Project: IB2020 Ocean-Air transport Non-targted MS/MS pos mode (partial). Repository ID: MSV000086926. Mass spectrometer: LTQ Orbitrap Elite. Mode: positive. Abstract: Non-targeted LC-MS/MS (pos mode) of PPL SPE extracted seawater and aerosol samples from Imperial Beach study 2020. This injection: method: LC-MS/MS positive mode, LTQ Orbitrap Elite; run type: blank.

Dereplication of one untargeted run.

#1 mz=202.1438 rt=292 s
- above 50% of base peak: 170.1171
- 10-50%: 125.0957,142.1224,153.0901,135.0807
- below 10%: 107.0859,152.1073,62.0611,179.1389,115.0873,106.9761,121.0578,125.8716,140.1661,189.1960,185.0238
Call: Ion C10H20NO3+, likely [M+H]+ of C10H19NO3; structure open. Estimated probability 0.94.
Fragment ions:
  107.0859 C8H11+ (loss of C2H9NO3)
  125.0957 C8H13O+ (loss of C2H7NO2)
  135.0807 C9H11O+ (loss of CH9NO2)
  142.1224 C8H16NO+ (loss of C2H4O2)
  152.1073 C9H14NO+ (loss of CH6O2)
  153.0901 C9H13O2+ (loss of CH7NO)
  170.1171 C9H16NO2+ (loss of CH4O)
Possible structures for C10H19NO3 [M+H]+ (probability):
  methyl 9-amino-9-oxononanoate, COC(=O)CCCCCCCC(N)=O: 42%
  10-amino-10-oxodecanoic acid, NC(=O)CCCCCCCCC(=O)O: 3%
  8-amino-3,6-dimethyl-8-oxooctanoic acid, CC(CCC(C)CC(=O)O)CC(N)=O: 3%
  other: 52%

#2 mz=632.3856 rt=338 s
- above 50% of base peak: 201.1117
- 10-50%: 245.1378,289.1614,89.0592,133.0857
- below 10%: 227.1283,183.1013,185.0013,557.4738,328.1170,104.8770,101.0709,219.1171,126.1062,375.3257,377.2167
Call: Ion C28H58NO14+, likely [M+NH4]+ of C28H54O14; structure open. Estimated probability 0.96.
Fragment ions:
  89.0592 C4H9O2+
  133.0857 C6H13O3+
  183.1013 C10H15O3+
  201.1117 C10H17O4+
  245.1378 C12H21O5+
Possible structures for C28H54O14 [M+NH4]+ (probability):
  O=C(CCCCCCC(=O)OCCOCCOCCOCCOCCO)OCCOCCOCCOCCOCCO (in silico): 13%
  O=C(O)CCCCCCC(=O)OCCOCCOCCOCCOCCOCCOCCOCCOCCOCCO (in silico): 6%
  other: 81%

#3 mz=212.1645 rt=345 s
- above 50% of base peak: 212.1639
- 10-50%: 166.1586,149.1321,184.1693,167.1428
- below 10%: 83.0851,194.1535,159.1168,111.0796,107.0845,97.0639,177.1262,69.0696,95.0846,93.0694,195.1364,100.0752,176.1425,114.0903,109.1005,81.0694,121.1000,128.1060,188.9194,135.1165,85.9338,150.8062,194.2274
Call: Ion formula C12H22NO2+; adduct and structure open. Estimated probability 1.00.
Fragment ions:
  69.0696 C5H9+
  81.0694 C6H9+
  83.0851 C6H11+
  93.0694 C7H9+
  95.0846 C7H11+
  97.0639 C6H9O+
  100.0752 C5H10NO+
  107.0845 C8H11+
  109.1005 C8H13+
  111.0796 C7H11O+
  114.0903 C6H12NO+ (loss of C6H10O)
  121.1000 C9H13+ (loss of C3H9NO2)
  128.1060 C7H14NO+ (loss of C5H8O)
  149.1321 C11H17+ (loss of CH5NO2)
  159.1168 C12H15+ (loss of 2 H2O + NH3)
  166.1586 C11H20N+ (loss of CH2O2)
  167.1428 C11H19O+ (loss of CH3NO)
  176.1425 C12H18N+ (loss of 2 H2O)
  177.1262 C12H17O+ (loss of H2O + NH3)
  184.1693 C11H22NO+ (loss of CO)
  194.1535 C12H20NO+ (loss of H2O)
  212.1639 precursor

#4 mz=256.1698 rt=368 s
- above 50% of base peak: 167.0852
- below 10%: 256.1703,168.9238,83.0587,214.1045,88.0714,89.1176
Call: Ion formula C17H22NO+; adduct and structure open. Estimated probability 0.96.
Fragment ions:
  167.0852 C13H11+ (loss of C4H11NO)
  256.1703 precursor

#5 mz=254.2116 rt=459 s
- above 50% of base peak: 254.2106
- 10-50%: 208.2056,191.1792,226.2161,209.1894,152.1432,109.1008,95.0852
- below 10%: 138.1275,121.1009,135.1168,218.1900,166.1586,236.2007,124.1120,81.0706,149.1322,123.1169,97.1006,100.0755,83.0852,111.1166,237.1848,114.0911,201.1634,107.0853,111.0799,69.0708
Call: Ion formula C15H28NO2+; adduct and structure open. Estimated probability 0.99.
Fragment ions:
  81.0706 C6H9+
  83.0852 C6H11+
  95.0852 C7H11+
  97.1006 C7H13+
  100.0755 C5H10NO+
  107.0853 C8H11+
  109.1008 C8H13+
  111.0799 C7H11O+
  111.1166 C8H15+
  114.0911 C6H12NO+
  121.1009 C9H13+
  123.1169 C9H15+
  124.1120 C8H14N+
  135.1168 C10H15+
  138.1275 C9H16N+
  149.1322 C11H17+
  152.1432 C10H18N+
  166.1586 C11H20N+ (loss of C4H8O2)
  191.1792 C14H23+ (loss of CH5NO2)
  201.1634 C15H21+ (loss of 2 H2O + NH3)
  208.2056 C14H26N+ (loss of CH2O2)
  209.1894 C14H25O+ (loss of CH3NO)
  218.1900 C15H24N+ (loss of 2 H2O)
  226.2161 C14H28NO+ (loss of CO)
  236.2007 C15H26NO+ (loss of H2O)
  237.1848 C15H25O2+ (loss of NH3)
  254.2106 precursor

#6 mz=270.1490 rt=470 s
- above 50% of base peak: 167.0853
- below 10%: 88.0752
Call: Best ion formula, uncertain: C17H20NO2+. Estimated probability 0.83.
Fragment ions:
  167.0853 C13H11+

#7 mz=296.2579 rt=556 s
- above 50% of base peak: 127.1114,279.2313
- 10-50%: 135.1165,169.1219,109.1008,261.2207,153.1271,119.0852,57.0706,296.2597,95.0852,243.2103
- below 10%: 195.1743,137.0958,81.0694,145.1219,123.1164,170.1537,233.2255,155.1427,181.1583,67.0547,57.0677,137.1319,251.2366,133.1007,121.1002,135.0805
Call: Ion formula C18H34NO2+; adduct and structure open. Estimated probability 0.98.
Fragment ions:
  57.0706 C4H9+
  67.0547 C5H7+
  81.0694 C6H9+
  95.0852 C7H11+
  109.1008 C8H13+
  119.0852 C9H11+
  123.1164 C9H15+
  127.1114 C8H15O+
  135.1165 C10H15+
  137.0958 C9H13O+
  137.1319 C10H17+
  145.1219 C8H17O2+
  153.1271 C10H17O+
  155.1427 C10H19O+
  169.1219 C10H17O2+
  170.1537 C10H20NO+
  181.1583 C12H21O+
  195.1743 C13H23O+
  233.2255 C17H29+ (loss of CH5NO2)
  243.2103 C18H27+ (loss of 2 H2O + NH3)
  261.2207 C18H29O+ (loss of H2O + NH3)
  279.2313 C18H31O2+ (loss of NH3)
  296.2597 precursor

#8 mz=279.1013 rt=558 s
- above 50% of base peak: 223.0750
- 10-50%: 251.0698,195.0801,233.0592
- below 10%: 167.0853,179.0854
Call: Ion formula C18H15O3+; adduct and structure open. Estimated probability 0.99.
Fragment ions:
  167.0853 C13H11+
  195.0801 C14H11O+ (loss of C4H4O2)
  223.0750 C15H11O2+ (loss of C3H4O)
  233.0592 C16H9O2+ (loss of C2H6O)
  251.0698 C16H11O3+ (loss of C2H4)

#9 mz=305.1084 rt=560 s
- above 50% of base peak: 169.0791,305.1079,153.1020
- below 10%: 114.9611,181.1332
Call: Best structure, with high confidence: diazinon, CCOP(=S)(OCC)Oc1cc(C)nc(C(C)C)n1 (C12H21N2O3PS, [M+H]+). Estimated probability 0.93.
Fragment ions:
  114.9611 H4O3PS+
  169.0791 C8H13N2S+
  305.1079 precursor
Possible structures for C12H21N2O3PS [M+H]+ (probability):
  diazinon, CCOP(=S)(OCC)Oc1cc(C)nc(C(C)C)n1: 93%
  other: 7%

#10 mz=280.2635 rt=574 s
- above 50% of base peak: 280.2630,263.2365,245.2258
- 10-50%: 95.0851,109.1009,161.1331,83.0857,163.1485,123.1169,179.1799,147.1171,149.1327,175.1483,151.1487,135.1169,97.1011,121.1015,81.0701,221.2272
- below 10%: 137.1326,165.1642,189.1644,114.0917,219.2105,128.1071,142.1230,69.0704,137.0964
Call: Ion formula C18H34NO+; adduct and structure open. Estimated probability 1.00.
Fragment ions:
  69.0704 C5H9+
  81.0701 C6H9+
  83.0857 C6H11+
  95.0851 C7H11+
  97.1011 C7H13+
  109.1009 C8H13+
  114.0917 C6H12NO+
  121.1015 C9H13+
  123.1169 C9H15+
  128.1071 C7H14NO+
  135.1169 C10H15+
  137.0964 C9H13O+
  137.1326 C10H17+
  142.1230 C8H16NO+
  147.1171 C11H15+
  149.1327 C11H17+
  151.1487 C11H19+
  163.1485 C12H19+
  165.1642 C12H21+
  179.1799 C13H23+
  219.2105 C16H27+ (loss of C2H7NO)
  245.2258 C18H29+ (loss of H2O + NH3)
  263.2365 C18H31O+ (loss of NH3)
  280.2630 precursor

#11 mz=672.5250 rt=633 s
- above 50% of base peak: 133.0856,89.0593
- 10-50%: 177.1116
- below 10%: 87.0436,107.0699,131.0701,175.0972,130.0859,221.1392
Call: Ion C34H74NO11+, likely [M+NH4]+ of C34H70O11; structure open. Likely class: Organooxygen compounds. Estimated probability 0.90.
Fragment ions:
  87.0436 C4H7O2+
  89.0593 C4H9O2+
  107.0699 C4H11O3+
  131.0701 C6H11O3+
  133.0856 C6H13O3+
  177.1116 C8H17O4+
Possible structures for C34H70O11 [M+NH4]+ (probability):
  CCCCCCCCCCCCCCOCCOCCOCCOCCOCCOCCOCCOCCOCCOCCO: 28%
  CCCCCCCCCCCCC(C)OCCOCCOCCOCCOCCOCCOCCOCCOCCOCCO (in silico): 5%
  other: 67%

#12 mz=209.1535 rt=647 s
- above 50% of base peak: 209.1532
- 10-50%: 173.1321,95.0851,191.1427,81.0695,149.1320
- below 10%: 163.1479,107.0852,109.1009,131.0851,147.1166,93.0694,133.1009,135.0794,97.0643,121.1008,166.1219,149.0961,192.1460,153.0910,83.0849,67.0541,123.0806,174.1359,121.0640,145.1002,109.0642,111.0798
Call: Ion formula C13H21O2+; adduct and structure open. Estimated probability 1.00.
Fragment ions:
  67.0541 C5H7+
  81.0695 C6H9+
  83.0849 C6H11+
  93.0694 C7H9+
  95.0851 C7H11+
  97.0643 C6H9O+
  107.0852 C8H11+
  109.0642 C7H9O+
  109.1009 C8H13+
  111.0798 C7H11O+ (loss of C6H10O)
  121.0640 C8H9O+ (loss of C5H12O)
  121.1008 C9H13+ (loss of C4H8O2)
  123.0806 C8H11O+ (loss of C5H10O)
  131.0851 C10H11+ (loss of C3H10O2)
  133.1009 C10H13+ (loss of C3H8O2)
  135.0794 C9H11O+ (loss of C4H10O)
  145.1002 C11H13+ (loss of C2H8O2)
  147.1166 C11H15+ (loss of C2H6O2)
  149.0961 C10H13O+ (loss of C3H8O)
  149.1320 C11H17+ (loss of C2H4O2)
  153.0910 C9H13O2+ (loss of C4H8)
  163.1479 C12H19+ (loss of CH2O2)
  173.1321 C13H17+ (loss of 2 H2O)
  191.1427 C13H19O+ (loss of H2O)
  209.1532 precursor
